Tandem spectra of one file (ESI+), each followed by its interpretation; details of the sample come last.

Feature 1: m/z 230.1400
107.0605=2.7 [C6H7N2+ (loss of C6H9N3)]
147.0917=1.8
148.0871=15.8 [C8H10N3+ (loss of C4H6N2)]
148.9775=2.3
149.0712=13.2
171.9932=2.2
172.0874=1.9
184.8894=3.0
189.1140=52.4 [C10H13N4+ (loss of C2H3N)]
190.0978=6.7
190.1171=2.3
191.0242=6.0
213.1148=2.6 [C12H13N4+ (loss of NH3)]
230.1414=100.0 [C12H16N5+ precursor]
-> The ion is C12H16N5+. Estimated probability 0.94. Observed at 492 s.

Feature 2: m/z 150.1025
68.0497=6.9 [C4H6N+ (loss of C4H6N2)]
82.0653=1.6 [C5H8N+ (loss of C3H4N2)]
82.9447=3.4
83.0603=3.9 [C4H7N2+ (loss of C4H5N)]
95.0604=1.3 [C5H7N2+ (loss of C3H5N)]
108.0555=2.6 [C5H6N3+ (loss of C3H6)]
108.0808=1.4 [C7H10N+ (loss of CH2N2)]
109.0761=28.7 [C6H9N2+ (loss of C2H3N)]
110.0600=9.4
110.0840=16.8
123.0915=4.1 [C7H11N2+ (loss of HCN)]
133.0762=20.5 [C8H9N2+ (loss of NH3)]
134.0710=4.7 [C7H8N3+ (loss of CH4)]
150.1024=100.0 [C8H12N3+ precursor]
-> The ion is C8H12N3+. Estimated probability 1.00. Observed at 444 s.

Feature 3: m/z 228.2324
55.0548=8.3 [C4H7+ (loss of C10H23NO)]
57.0704=7.7 [C4H9+ (loss of C10H21NO)]
69.0702=15.8 [C5H9+ (loss of C9H21NO)]
70.0655=13.1 [C4H8N+ (loss of C10H22O)]
81.0702=8.4 [C6H9+ (loss of C8H21NO)]
83.0857=16.1 [C6H11+ (loss of C8H19NO)]
84.0810=19.2 [C5H10N+ (loss of C9H20O)]
95.0856=12.2 [C7H11+ (loss of C7H19NO)]
97.1013=11.9 [C7H13+ (loss of C7H17NO)]
109.1015=6.6 [C8H13+ (loss of C6H17NO)]
123.1170=6.3 [C9H15+ (loss of C5H15NO)]
163.9652=8.2
187.1152=6.1
228.2324=100.0 [C14H30NO+ precursor]
-> Likely formula C14H29NO ([M+H]+, ion C14H30NO+). Estimated probability 0.86. Observed at 322 s.

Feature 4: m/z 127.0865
58.0656=9.8 [C3H8N+ (loss of C3H3NO)]
59.0609=61.3 [C2H7N2+ (loss of C4H4O)]
68.0498=17.1 [C4H6N+ (loss of C2H5NO)]
69.0338=26.3 [C4H5O+ (loss of C2H6N2)]
82.0653=8.2 [C5H8N+ (loss of CH3NO)]
84.0445=11.7 [C4H6NO+ (loss of C2H5N)]
85.0398=62.9 [C3H5N2O+ (loss of C3H6)]
85.0761=55.0 [C4H9N2+ (loss of C2H2O)]
86.0602=15.1 [C4H8NO+ (loss of C2H3N)]
86.0965=9.4
99.0917=26.1 [C5H11N2+ (loss of CO)]
109.0764=7.5 [C6H9N2+ (loss of H2O)]
110.0602=9.3 [C6H8NO+ (loss of NH3)]
127.0867=100.0 [C6H11N2O+ precursor]
-> Likely formula C6H10N2O ([M+H]+, ion C6H11N2O+). Estimated probability 0.92. Observed at 349 s.
Chance of each structure for C6H10N2O [M+H]+: 2,4-dimethyl-4,5-dihydro-1H-pyrimidin-6-one, CC1=NC(C)CC(=O)N1 27% | 2-methyl-1,4,5,6-tetrahydro-1,3-diazepin-7-one, CC1=NCCCC(=O)N1 6% | something else 67%

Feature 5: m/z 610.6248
80.9479=8.6
91.0575=14.6
101.0714=8.8 [C4H9N2O+]
281.2954=32.7 [C18H37N2+]
282.2790=100.0 [C18H36NO+]
285.0096=12.7
299.3036=9.2
309.3264=15.8 [C20H41N2+]
310.3100=94.6 [C20H40NO+]
311.3134=10.2
327.3364=13.9 [C20H43N2O+]
355.0695=14.3
421.9209=9.5
565.5715=39.5
-> The ion is C38H80N3O2+. This ion alone may not settle the call. Estimated probability 0.93. Observed at 438 s.

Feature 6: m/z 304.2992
58.0657=15.4 [C3H8N+]
59.0608=1.0
90.9770=2.0
91.0543=50.4 [C7H7+]
92.0577=1.9
101.0711=2.5
212.2376=26.3 [C14H30N+ (loss of C7H8)]
213.2409=1.8
246.1003=0.8
256.2645=0.7
304.2997=100.0 [C21H38N+ precursor]
-> Benzododecinium, CCCCCCCCCCCC[N+](C)(C)Cc1ccccc1 or a close isomer (C21H38N, [M]+). Class: Benzene and substituted derivatives. Estimated probability 0.95. Observed at 492 s.
Chance of each structure for C21H38N [M]+: Benzododecinium, CCCCCCCCCCCC[N+](C)(C)Cc1ccccc1 48% | something else 52%

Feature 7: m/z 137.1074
56.0499=4.4 [C3H6N+ (loss of C5H7N)]
68.0499=1.0 [C4H6N+ (loss of C4H7N)]
69.0450=0.9 [C3H5N2+ (loss of C5H8)]
95.0603=5.1 [C5H7N2+ (loss of C3H6)]
95.0855=1.3 [C7H11+ (loss of CH2N2)]
96.0445=2.2
96.0558=1.1
96.0808=4.8 [C6H10N+ (loss of C2H3N)]
97.0761=3.3 [C5H9N2+ (loss of C3H4)]
109.0762=7.2 [C6H9N2+ (loss of C2H4)]
110.0715=2.5
111.0555=5.3
119.0605=3.5
137.1074=100.0 [C8H13N2+ precursor]
-> The ion is C8H13N2+. Estimated probability 0.98. Observed at 352 s.

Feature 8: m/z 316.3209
57.0706=5.4 [C4H9+]
71.0860=7.5 [C5H11+]
73.0656=2.9 [C4H9O+]
80.9483=2.8
85.1016=3.4 [C6H13+]
88.0759=13.3
106.0863=23.5
119.9129=3.0
123.1168=3.0 [C9H15+ (loss of C10H27NO2)]
188.0943=3.8
275.9680=3.3
316.3215=100.0 [C19H42NO2+ precursor]
-> The ion is C19H42NO2+. Estimated probability 0.99. Observed at 363 s.

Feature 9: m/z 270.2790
57.0704=14.7 [C4H9+]
69.0702=1.6 [C5H9+]
71.0858=9.8 [C5H11+ (loss of C12H25NO)]
80.9481=4.0
81.0702=3.8 [C6H9+ (loss of C11H27NO)]
82.9450=2.2
85.1014=5.6 [C6H13+ (loss of C11H23NO)]
95.0856=2.0 [C7H11+ (loss of C10H25NO)]
109.1012=4.8 [C8H13+ (loss of C9H23NO)]
123.1168=2.0 [C9H15+ (loss of C8H21NO)]
186.1281=1.7
214.1594=1.5
229.1625=4.0
270.2791=100.0 [C17H36NO+ precursor]
-> The ion is C17H36NO+. Estimated probability 0.99. Observed at 338 s.

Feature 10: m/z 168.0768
59.0608=4.1 [C2H7N2+ (loss of C5H3NO2)]
85.0397=1.5
104.9516=1.6
109.0398=3.4
117.9596=1.8
125.0711=3.5
125.0822=9.9
126.0662=24.5 [C5H8N3O+ (loss of C2H2O)]
127.0504=5.0 [C5H7N2O2+ (loss of C2H3N)]
127.0615=5.2
127.9678=3.0
150.0663=100.0 [C7H8N3O+ (loss of H2O)]
151.0699=4.6
168.0769=75.3 [C7H10N3O2+ precursor]
-> Likely formula C7H9N3O2 ([M+H]+, ion C7H10N3O2+). Estimated probability 0.97. Observed at 393 s.
Chance of each structure for C7H9N3O2 [M+H]+: N-(6-methoxypyrimidin-4-yl)acetamide, COc1cc(NC(C)=O)ncn1 6% | CC(=O)c1c(N)nc(C)[nH]c1=O (in silico) 4% | N-(2-methyl-6-oxo-1H-pyrimidin-4-yl)acetamide, CC(=O)Nc1cc(=O)[nH]c(C)n1 (in silico) 3% | something else 87%

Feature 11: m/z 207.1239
80.9482=29.4
83.0606=22.6 [C4H7N2+ (loss of C6H8N2O)]
84.0447=4.4 [C4H6NO+ (loss of C6H9N3)]
115.9641=31.2
124.0870=34.4 [C6H10N3+ (loss of C4H5NO)]
133.9748=18.0
148.0870=30.3 [C8H10N3+ (loss of C2H5NO)]
149.0603=8.4
149.0716=21.1 [C8H9N2O+ (loss of C2H6N2)]
165.1138=100.0 [C8H13N4+ (loss of C2H2O)]
166.0978=39.6 [C8H12N3O+ (loss of C2H3N)]
167.0811=4.5
190.0977=21.8 [C10H12N3O+ (loss of NH3)]
207.1249=49.1 [C10H15N4O+ precursor]
-> The ion is C10H15N4O+. Estimated probability 1.00. Observed at 337 s.

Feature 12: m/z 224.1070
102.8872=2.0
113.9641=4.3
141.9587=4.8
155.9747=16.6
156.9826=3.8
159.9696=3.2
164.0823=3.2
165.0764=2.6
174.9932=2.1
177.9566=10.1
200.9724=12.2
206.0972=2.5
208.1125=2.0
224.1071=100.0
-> No confident match or formula. Observed at 371 s.

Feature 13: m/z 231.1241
69.0701=7.5 [C5H9+ (loss of C7H6N4O)]
82.0652=6.1 [C5H8N+ (loss of C7H7N3O)]
83.0604=6.4 [C4H7N2+ (loss of C8H8N2O)]
83.0856=6.6 [C6H11+ (loss of C6H4N4O)]
107.0604=14.9 [C6H7N2+ (loss of C6H8N2O)]
121.9727=7.8
123.9727=7.8
148.0871=10.1 [C8H10N3+ (loss of C4H5NO)]
149.0714=6.5 [C8H9N2O+ (loss of C4H6N2)]
150.0663=20.6 [C7H8N3O+ (loss of C5H7N)]
165.9628=7.1
189.1129=7.5 [C10H13N4+ (loss of C2H2O)]
189.1313=6.1
231.1243=100.0 [C12H15N4O+ precursor]
-> Likely formula C12H14N4O ([M+H]+, ion C12H15N4O+). Estimated probability 0.91. Observed at 381 s.
Chance of each structure for C12H14N4O [M+H]+: Cc1cc(-n2c(C)nc(C)cc2=O)nc(C)n1 (in silico) 6% | Cc1cc(N2N=C(C3CC3)CC2=O)nc(C)n1 4% | something else 90%

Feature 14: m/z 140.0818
56.0499=14.4 [C3H6N+ (loss of C3H4N2O)]
58.0293=1.5 [C2H4NO+ (loss of C4H6N2)]
58.0656=4.1 [C3H8N+ (loss of C3H2N2O)]
59.0609=3.1 [C2H7N2+ (loss of C4H3NO)]
82.0653=3.9 [C5H8N+ (loss of CH2N2O)]
98.0601=4.7 [C5H8NO+ (loss of CH2N2)]
98.0715=6.8 [C4H8N3+ (loss of C2H2O)]
98.0964=6.5
99.0554=18.4 [C4H7N2O+ (loss of C2H3N)]
99.0806=1.6
99.0917=8.7
112.0504=1.6 [C4H6N3O+ (loss of C2H4)]
116.9719=18.0
140.0818=100.0 [C6H10N3O+ precursor]
-> The ion is C6H10N3O+. Estimated probability 0.99. Observed at 365 s.

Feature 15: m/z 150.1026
68.0499=6.6 [C4H6N+ (loss of C4H6N2)]
69.0450=2.1 [C3H5N2+ (loss of C5H7N)]
82.9451=3.1
83.0606=2.6 [C4H7N2+ (loss of C4H5N)]
108.0804=1.2 [C7H10N+ (loss of CH2N2)]
109.0762=25.9 [C6H9N2+ (loss of C2H3N)]
110.0602=8.9
110.0714=2.7 [C5H8N3+ (loss of C3H4)]
110.0841=17.7
110.0962=2.5 [C7H12N+ (loss of CN2)]
123.0915=3.7 [C7H11N2+ (loss of HCN)]
133.0762=26.4 [C8H9N2+ (loss of NH3)]
134.0714=5.0 [C7H8N3+ (loss of CH4)]
150.1026=100.0 [C8H12N3+ precursor]
-> The ion is C8H12N3+. Estimated probability 1.00. Observed at 486 s.

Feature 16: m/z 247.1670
59.0608=1.3
64.9780=1.3
72.0614=1.1
80.9480=13.0
87.9770=2.7
124.0871=100.0 [C6H10N3+ (loss of C6H9N3)]
148.0870=3.1
165.1140=1.4
238.7791=1.5
-> The ion is C12H19N6+. Estimated probability 0.92. Observed at 475 s.

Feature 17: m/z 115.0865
56.0500=28.3 [C3H6N+ (loss of C2H5NO)]
57.0340=2.4
59.0608=31.1 [C2H7N2+ (loss of C3H4O)]
60.0449=5.0 [C2H6NO+ (loss of C3H5N)]
70.0654=4.4 [C4H8N+ (loss of CH3NO)]
72.0811=4.6 [C4H10N+ (loss of HNCO)]
73.0763=100.0 [C3H9N2+ (loss of C2H2O)]
74.0603=12.4 [C3H8NO+ (loss of C2H3N)]
74.0967=3.1
98.0964=2.0
115.0868=10.6 [C5H11N2O+ precursor]
-> Likely formula C5H10N2O ([M+H]+, ion C5H11N2O+). Estimated probability 0.90. Observed at 444 s.
Chance of each structure for C5H10N2O [M+H]+: N-(1-aminopropylidene)acetamide, CCC(N)=NC(C)=O 11% | N-ethanimidoyl-N-methylacetamide, CC(=N)N(C)C(C)=O 5% | something else 84%

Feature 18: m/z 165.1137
59.0609=4.2 [C2H7N2+ (loss of C6H6N2)]
66.0342=3.3 [C4H4N+ (loss of C4H9N3)]
83.0606=63.5 [C4H7N2+ (loss of C4H6N2)]
107.0605=13.2 [C6H7N2+ (loss of C2H6N2)]
115.9643=5.1
123.0920=7.0 [C7H11N2+ (loss of CH2N2)]
124.0871=65.6 [C6H10N3+ (loss of C2H3N)]
125.0713=8.1
125.0824=19.3 [C5H9N4+ (loss of C3H4)]
142.9671=4.7
147.0918=6.4
148.0870=65.3 [C8H10N3+ (loss of NH3)]
149.0824=4.6 [C7H9N4+ (loss of CH4)]
165.1138=100.0 [C8H13N4+ precursor]
-> The ion is C8H13N4+. Estimated probability 1.00. Observed at 493 s.

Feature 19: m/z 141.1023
58.0657=26.9 [C3H8N+ (loss of C4H5NO)]
59.0609=25.9 [C2H7N2+ (loss of C5H6O)]
60.0449=3.3
82.0654=31.0 [C5H8N+ (loss of C2H5NO)]
83.0494=6.6 [C5H7O+ (loss of C2H6N2)]
85.0398=6.0 [C3H5N2O+ (loss of C4H8)]
98.0714=3.6
98.0965=3.9
99.0817=12.9
99.0918=100.0 [C5H11N2+ (loss of C2H2O)]
100.0758=9.5 [C5H10NO+ (loss of C2H3N)]
100.1122=4.1
101.0710=6.5 [C4H9N2O+ (loss of C3H4)]
141.1024=34.8 [C7H13N2O+ precursor]
-> The ion is C7H13N2O+. Estimated probability 1.00. Observed at 492 s.

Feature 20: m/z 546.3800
57.0337=1.2
57.0704=31.6 [C4H9+]
59.0496=8.5 [C3H7O+]
59.0606=1.4
80.9478=4.4
87.0439=2.0
89.0593=1.3
101.0706=5.4
176.8484=1.1
218.1502=1.0
343.2647=11.9 [C23H35O2+]
385.2744=100.0 [C25H37O3+ (loss of C7H15NO3)]
386.2773=14.9
469.3271=4.4
-> Likely formula C32H48O6 ([M+NH4]+, ion C32H52NO6+). Class: Prenol lipids. Estimated probability 0.91. Observed at 334 s.

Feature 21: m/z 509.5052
53.9307=3.1
67.0901=3.9
226.8220=4.2
238.8882=4.3
253.2640=34.2 [C16H33N2+]
254.2480=100.0 [C16H32NO+]
259.0896=4.5
271.2745=28.5 [C16H35N2O+]
281.2957=30.2 [C18H37N2+]
282.2783=92.6 [C18H36NO+]
299.3061=20.6 [C18H39N2O+]
309.9624=3.6
385.8492=4.8
509.5033=16.0 [C32H65N2O2+ precursor]
-> Likely formula C32H64N2O2 ([M+H]+, ion C32H65N2O2+). Estimated probability 0.91. Observed at 438 s.
Chance of each structure for C32H64N2O2 [M+H]+: N-[2-(tetradecanoylamino)ethyl]hexadecanamide, CCCCCCCCCCCCCCCC(=O)NCCNC(=O)CCCCCCCCCCCCC 50% | something else 50%

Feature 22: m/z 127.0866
58.0656=10.6 [C3H8N+ (loss of C3H3NO)]
59.0609=83.4 [C2H7N2+ (loss of C4H4O)]
68.0499=28.4 [C4H6N+ (loss of C2H5NO)]
69.0338=27.6 [C4H5O+ (loss of C2H6N2)]
81.0451=6.0 [C4H5N2+ (loss of C2H6O)]
82.0653=10.6 [C5H8N+ (loss of CH3NO)]
84.0811=6.8 [C5H10N+ (loss of HNCO)]
85.0398=36.0 [C3H5N2O+ (loss of C3H6)]
85.0762=56.1 [C4H9N2+ (loss of C2H2O)]
86.0602=11.0 [C4H8NO+ (loss of C2H3N)]
86.0965=9.9
99.0918=25.4 [C5H11N2+ (loss of CO)]
110.0602=7.7 [C6H8NO+ (loss of NH3)]
127.0867=100.0 [C6H11N2O+ precursor]
-> Likely formula C6H10N2O ([M+H]+, ion C6H11N2O+). Estimated probability 0.92. Observed at 439 s.
Chance of each structure for C6H10N2O [M+H]+: 2,4-dimethyl-4,5-dihydro-1H-pyrimidin-6-one, CC1=NC(C)CC(=O)N1 45% | 2-methyl-1,4,5,6-tetrahydro-1,3-diazepin-7-one, CC1=NCCCC(=O)N1 6% | something else 49%

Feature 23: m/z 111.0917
59.0609=0.6
69.0450=1.0 [C3H5N2+ (loss of C3H6)]
70.0655=16.3 [C4H8N+ (loss of C2H3N)]
83.0604=0.8 [C4H7N2+ (loss of C2H4)]
88.0044=5.0
89.0021=1.1
94.0651=0.6
97.0097=2.8
98.0074=0.7
111.0918=100.0 [C6H11N2+ precursor]
-> The ion is C6H11N2+. Estimated probability 1.00. Observed at 483 s.

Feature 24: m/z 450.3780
57.0704=38.8 [C4H9+]
59.0495=3.6
59.0610=7.4
71.0860=31.5 [C5H11+]
73.0287=81.6 [C3H5O2+]
85.1014=25.1 [C6H13+]
89.0598=100.0
97.1013=5.6 [C7H13+]
133.0860=46.5
161.8272=4.1
177.1122=16.0
195.1227=72.3 [C8H19O5+]
223.1191=5.1 [C9H19O6+]
405.3582=9.0 [C23H49O5+ (loss of CH3NO)]
-> Likely formula C24H48O6 ([M+NH4]+, ion C24H52NO6+). Class: Carboxylic acids and derivatives. Estimated probability 0.98. Observed at 356 s.
Chance of each structure for C24H48O6 [M+NH4]+: CCCCCCCCCCCCCCCOCCOCCOCCOCCOC=O (in silico) 20% | something else 80%

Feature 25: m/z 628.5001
57.0704=21.9 [C4H9+]
69.0703=4.6 [C5H9+]
71.0858=28.3 [C5H11+]
73.0651=7.2 [C4H9O+]
83.0858=5.3 [C6H11+]
85.1013=18.5 [C6H13+]
87.0442=8.7 [C4H7O2+]
89.0598=100.0 [C4H9O2+]
97.1013=7.1 [C7H13+]
117.0911=7.6 [C6H13O2+]
133.0860=54.2 [C6H13O3+]
177.1123=18.3 [C8H17O4+]
327.2709=5.6
447.3463=4.7
-> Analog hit: Polidocanol | CCCCCCCCCCCCOCCOCCOCCOCCOCCOCCOCCOCCOCCO | [M+NH4]+ | delta +28.0313 | +C2H4. That gives C32H66O10 ([M+NH4]+). Suggests C2H4 more (chain two carbons longer, or two methyls). Treat the relationship as a lead only. Observed at 323 s.

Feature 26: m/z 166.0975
83.0605=4.4 [C4H7N2+ (loss of C4H5NO)]
84.0445=16.6 [C4H6NO+ (loss of C4H6N2)]
107.0604=1.7
121.0759=2.2
123.0914=2.7
124.0870=100.0 [C6H10N3+ (loss of C2H2O)]
125.0711=10.0 [C6H9N2O+ (loss of C2H3N)]
125.0821=6.2
125.0905=3.5
126.0663=2.2
148.0870=6.2 [C8H10N3+ (loss of H2O)]
149.0712=13.6 [C8H9N2O+ (loss of NH3)]
150.0657=1.2
166.0975=60.2 [C8H12N3O+ precursor]
-> The ion is C8H12N3O+. Estimated probability 1.00. Observed at 366 s.

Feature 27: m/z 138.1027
56.0500=2.0 [C3H6N+ (loss of C4H6N2)]
57.0453=1.7 [C2H5N2+ (loss of C5H7N)]
80.0497=1.3 [C5H6N+ (loss of C2H6N2)]
80.9481=3.5
94.0650=1.0 [C6H8N+ (loss of CH4N2)]
95.0605=1.2 [C5H7N2+ (loss of C2H5N)]
96.0809=2.9 [C6H10N+ (loss of CH2N2)]
97.0762=6.1 [C5H9N2+ (loss of C2H3N)]
98.0603=1.8
98.0965=2.6 [C6H12N+ (loss of CN2)]
110.0715=1.6 [C5H8N3+ (loss of C2H4)]
111.0919=1.0 [C6H11N2+ (loss of HCN)]
121.0761=3.2 [C7H9N2+ (loss of NH3)]
138.1026=100.0 [C7H12N3+ precursor]
-> The ion is C7H12N3+. Estimated probability 1.00. Observed at 490 s.

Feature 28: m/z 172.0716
59.0609=16.5 [C2H7N2+ (loss of C4H3NO3)]
60.0450=1.9
71.0608=3.4
72.0447=15.1 [C3H6NO+ (loss of C3H4N2O2)]
72.0812=4.6 [C4H10N+ (loss of C2N2O3)]
85.0763=11.0 [C4H9N2+ (loss of C2HNO3)]
87.0918=6.1
89.0712=12.2 [C3H9N2O+ (loss of C3HNO2)]
100.1119=6.8
101.0710=3.1
113.0712=6.2 [C5H9N2O+ (loss of CHNO2)]
130.0613=100.0 [C4H8N3O2+ (loss of C2H2O)]
131.0817=16.0
172.0730=4.6 [C6H10N3O3+ precursor]
-> Likely formula C6H9N3O3 ([M+H]+, ion C6H10N3O3+). Estimated probability 0.97. Observed at 490 s.
Chance of each structure for C6H9N3O3 [M+H]+: CC(=O)NC1CNC(=O)NC1=O (in silico) 9% | N-(4-methyl-2,5-dioxoimidazolidin-4-yl)acetamide, CC(=O)NC1(C)NC(=O)NC1=O 8% | N-[(2,5-dioxoimidazolidin-4-yl)methyl]acetamide, CC(=O)NCC1NC(=O)NC1=O 7% | N-(3-methyl-2,5-dioxoimidazolidin-4-yl)acetamide, CC(=O)NC1C(=O)NC(=O)N1C 5% | something else 71%

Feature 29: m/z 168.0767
59.0608=5.3 [C2H7N2+ (loss of C5H3NO2)]
85.0396=3.9
104.9516=1.7
109.0399=3.3
118.9673=1.9
125.0721=1.7
125.0821=11.8
126.0663=27.1 [C5H8N3O+ (loss of C2H2O)]
127.0503=3.9
127.0613=5.1
127.9678=3.7
150.0663=100.0 [C7H8N3O+ (loss of H2O)]
151.0700=4.0
168.0768=71.8 [C7H10N3O2+ precursor]
-> Likely formula C7H9N3O2 ([M+H]+, ion C7H10N3O2+). Estimated probability 0.96. Observed at 414 s.
Chance of each structure for C7H9N3O2 [M+H]+: N-(6-methoxypyrimidin-4-yl)acetamide, COc1cc(NC(C)=O)ncn1 6% | CC(=O)c1c(N)nc(C)[nH]c1=O (in silico) 4% | N-(2-methyl-6-oxo-1H-pyrimidin-4-yl)acetamide, CC(=O)Nc1cc(=O)[nH]c(C)n1 (in silico) 3% | something else 87%

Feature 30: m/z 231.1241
57.0703=5.1 [C4H9+ (loss of C8H6N4O)]
69.0702=10.9 [C5H9+ (loss of C7H6N4O)]
77.0056=6.0
83.0858=10.6 [C6H11+ (loss of C6H4N4O)]
97.1012=9.6
107.0606=8.1 [C6H7N2+ (loss of C6H8N2O)]
111.1166=4.3
148.0869=18.8 [C8H10N3+ (loss of C4H5NO)]
149.0711=18.4 [C8H9N2O+ (loss of C4H6N2)]
150.0660=8.2 [C7H8N3O+ (loss of C5H7N)]
189.1133=17.9 [C10H13N4+ (loss of C2H2O)]
189.1306=5.7
190.0977=14.6 [C10H12N3O+ (loss of C2H3N)]
231.1237=100.0 [C12H15N4O+ precursor]
-> The ion is C12H15N4O+. Estimated probability 1.00. Observed at 348 s.

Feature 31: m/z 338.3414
57.0704=28.6 [C4H9+]
69.0702=52.3 [C5H9+]
71.0858=26.4 [C5H11+]
81.0701=33.8 [C6H9+]
83.0857=63.3 [C6H11+]
85.1013=20.6 [C6H13+]
95.0855=38.8 [C7H11+]
97.1013=63.7 [C7H13+]
109.1013=27.2 [C8H13+]
111.1170=21.6 [C8H15+]
135.1170=32.8 [C10H15+]
303.3038=33.1 [C22H39+ (loss of H2O + NH3)]
321.3149=35.5 [C22H41O+ (loss of NH3)]
338.3415=100.0 [C22H44NO+ precursor]
-> [M+H]+ of FA 22:1 amide, C22H43NO; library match, given at the level the spectrum supports. Belongs to fatty acid amide. Observed at 368 s.

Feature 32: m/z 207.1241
73.0652=7.7 [C4H9O+ (loss of C6H6N4)]
83.0606=18.5 [C4H7N2+ (loss of C6H8N2O)]
84.0447=3.4
115.9641=34.3
124.0871=26.4 [C6H10N3+ (loss of C4H5NO)]
133.9746=10.2
148.0869=19.5 [C8H10N3+ (loss of C2H5NO)]
149.0713=11.9 [C8H9N2O+ (loss of C2H6N2)]
165.1136=100.0 [C8H13N4+ (loss of C2H2O)]
165.9914=2.5
166.0976=27.4 [C8H12N3O+ (loss of C2H3N)]
184.0022=2.9
190.0984=2.5
207.1247=20.1 [C10H15N4O+ precursor]
-> The ion is C10H15N4O+. Estimated probability 0.95. Observed at 375 s.

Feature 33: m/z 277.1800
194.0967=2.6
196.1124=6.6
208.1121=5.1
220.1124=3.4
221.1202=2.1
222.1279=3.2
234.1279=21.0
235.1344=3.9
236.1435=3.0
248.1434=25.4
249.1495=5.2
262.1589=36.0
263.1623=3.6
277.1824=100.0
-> Unknown. Observed at 325 s.

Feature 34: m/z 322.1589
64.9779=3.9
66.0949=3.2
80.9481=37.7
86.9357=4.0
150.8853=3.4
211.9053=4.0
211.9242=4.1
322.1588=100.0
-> Unknown. Observed at 489 s.

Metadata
Source given for the study: environmental samples
Acquired on: Q Exactive
Preparation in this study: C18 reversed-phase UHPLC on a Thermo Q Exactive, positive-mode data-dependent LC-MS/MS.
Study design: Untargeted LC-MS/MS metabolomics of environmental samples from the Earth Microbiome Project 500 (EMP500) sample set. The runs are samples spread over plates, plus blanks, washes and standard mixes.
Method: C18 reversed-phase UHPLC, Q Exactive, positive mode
Project: EMP 500 Metabolomics
